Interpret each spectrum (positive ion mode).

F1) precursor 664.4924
95.086	147	C7H11+
97.102	59	C7H13+
124.085	47
149.023	63	C8H5O3+
169.038	51
188.006	70
254.245	125
256.151	50
269.267	77
285.242	50	C17H33O3+
293.178	60
299.258	75	C18H35O3+
313.281	56
339.205	46
406.157	50
406.258	60
437.203	58
495.267	62
515.451	48	C34H59O3+
523.412	101	C28H60O6P+
523.474	999	C33H63O4+
524.477	343
525.473	52
551.317	51
563.503	53
622.025	324
623.035	147
Result: [M+H]+ of PE 30:0, C35H70NO8P (rule-based lipid annotation). Only the total of carbons and double bonds is known. tR 484 s.

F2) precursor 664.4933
95.086	66	C7H11+
97.040	61
109.102	144	C8H13+
111.118	80	C8H15+
123.117	50	C9H15+
137.134	72	C10H17+
141.168	49
151.149	64	C11H19+
175.028	46
207.194	45
207.213	92	C15H27+
211.211	62
229.214	48
239.235	90
254.246	90
285.237	62
295.142	82
299.256	104	C18H35O3+
313.285	52
347.065	52
461.354	44
477.987	68
523.401	70
523.471	999	C33H63O4+
524.474	524
525.483	90
622.030	378
623.031	64
Result: Lipid: PE 30:0 (C35H70NO8P, [M+H]+). tR 452 s.

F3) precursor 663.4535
383.141	109	C22H24O4P+
439.203	386	C26H32O4P+
440.204	138
495.263	999	C30H40O4P+
496.270	290
497.267	54
551.330	459	C34H48O4P+
552.332	116
553.334	35
607.391	139	C38H56O4P+ (loss of C4H8)
608.396	70
663.457	41	C42H64O4P+ (precursor)
Result: [M+H]+, C42H63O4P, CC(C)(C)c1ccc(OP(=O)(Oc2ccc(C(C)(C)C)cc2C(C)(C)C)Oc2ccc(C(C)(C)C)cc2C(C)(C)C)c(C(C)(C)C)c1, Tris(2,4-di-tert-butylphenyl)phosphate [level 2]. tR 616 s.

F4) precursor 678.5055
95.088	119
109.101	59	C8H13+
125.135	36
151.147	31
221.219	32
239.239	37
268.263	124	C17H34NO+
299.255	44
523.483	51
524.467	70	C32H62NO4+
537.489	999	C34H65O4+
538.491	338
539.502	43
Result: Fragments are those of a phosphatidylethanolamine. Mass fits PE 31:0, C36H72NO8P, as [M+H]+. tR 499 s.

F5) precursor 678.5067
95.084	67
97.089	68
109.103	190
133.106	50
137.131	80
225.220	90	C15H29O+
233.238	50
239.241	51
241.032	56
251.125	53
254.247	66	C16H32NO+
257.115	50	C9H22O6P+
268.265	58	C17H34NO+
269.270	57
299.251	69
300.266	63
305.094	54
313.268	65
367.179	50
367.219	50
377.227	47
537.421	53
537.487	999	C34H65O4+
538.484	367	C33H64NO4+
539.502	114	C34H67O4+
675.431	218
675.551	61
676.418	209
Result: PE 31:0, C36H72NO8P, [M+H]+; phosphatidylethanolamine by its class-specific fragments. tR 538 s.

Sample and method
Organism or sample type: Bacillus subtilis
Mass spectrometer: maXis
Sample: strain: EA-CB0015; genotype: morphotype T
Study: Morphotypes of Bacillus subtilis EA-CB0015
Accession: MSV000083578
